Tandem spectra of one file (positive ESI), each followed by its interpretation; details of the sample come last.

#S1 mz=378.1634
Top: [109.045 [C7H6F+ fluorobenzyl], 149.077 [C10H10F+]]
High: [134.052, 147.061 [C10H8F+], 342.138 [C21H22ClFN+]]
Mid: [129.071, 133.046 [C9H6F+], 150.078, 224.080, 360.150 [C21H24ClFNO+]]
-> [M+H]+ of C21H25ClFNO2: Reduced haloperidol, OC(CCCN1CCC(O)(c2ccc(Cl)cc2)CC1)c1ccc(F)cc1. Likely class: Piperidines. Eluted at 3.6 min.
Chance of each structure for C21H25ClFNO2 [M+H]+: Reduced haloperidol, OC(CCCN1CCC(O)(c2ccc(Cl)cc2)CC1)c1ccc(F)cc1 (0.93); something else (0.07)

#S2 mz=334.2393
Top: [100.113 [C6H14N+], 145.102 [C11H13+]]
High: [91.055 [C7H7+], 100.078, 149.061, 217.122 [C14H17O2+]]
Mid: [101.117, 146.108, 218.126, 334.241]
-> carbetapentane, CCN(CC)CCOCCOC(=O)C1(c2ccccc2)CCCC1 or a close isomer (C20H31NO3, [M+H]+). Eluted at 4.0 min.

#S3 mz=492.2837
Top: [147.063 [C7H9F2O+], 343.200 [C21H25F2N2+ (*CN1CCN(CCCC(c2ccc(F)cc2)c2ccc(F)cc2)CC1)]]
High: [99.092 [C5H11N2+], 149.068, 203.062 [C11H8FN2O+], 250.181, 300.150, 344.204, 472.015, 492.277 [C30H36F2N3O+ (precursor)]]
-> [M+H]+ of C30H35F2N3O: Lidoflazine, Cc1cccc(C)c1NC(=O)CN1CCN(CCCC(c2ccc(F)cc2)c2ccc(F)cc2)CC1. Eluted at 4.7 min.
Chance of each structure for C30H35F2N3O [M+H]+: Lidoflazine, Cc1cccc(C)c1NC(=O)CN1CCN(CCCC(c2ccc(F)cc2)c2ccc(F)cc2)CC1 (1.00); something else (0.00)

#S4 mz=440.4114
Top: [283.264 [C18H35O2+], 340.321 [C21H42NO2+]]
High: [102.092 [C5H12NO+], 284.268, 341.323]
Mid: [123.117 [C9H15+], 127.116, 285.274, 300.298, 440.411 [C27H54NO3+ (precursor)]]
-> C27H54NO3+; most likely C27H53NO3 as [M+H]+. No structure assigned. Likely class: Fatty Acyls. Eluted at 6.0 min.
Chance of each structure for C27H53NO3 [M+H]+: CCCCCCCCCCCCCCCC(=O)OCCN1C(C)(C)CC(O)CC1(C)C (in silico) (0.21); something else (0.79)

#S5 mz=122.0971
Top: [106.065 [C7H8N+]]
High: [105.931, 107.074, 122.099]
Mid: [94.070]
-> C8H12N+; most likely C8H11N as [M+H]+. No structure assigned. Eluted at 8.1 min.
Chance of each structure for C8H11N [M+H]+: N,N-Dimethylaniline, CN(C)c1ccccc1 (0.32); 5-Ethyl-2-methylpyridine, CCc1ccc(C)nc1 (0.05); something else (0.63)

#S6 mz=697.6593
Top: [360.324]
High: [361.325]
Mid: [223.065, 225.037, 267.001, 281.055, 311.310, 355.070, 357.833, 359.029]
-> Composition C44H86N2NaO2+; not identified further. Another ion of the same compound would help confirm this. Eluted at 8.2 min.

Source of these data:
MS platform: maXis
Run type: standard
Extract: methanol
Dose: 10 µM
Data set: NIH Pharmacologically Active Library
Repository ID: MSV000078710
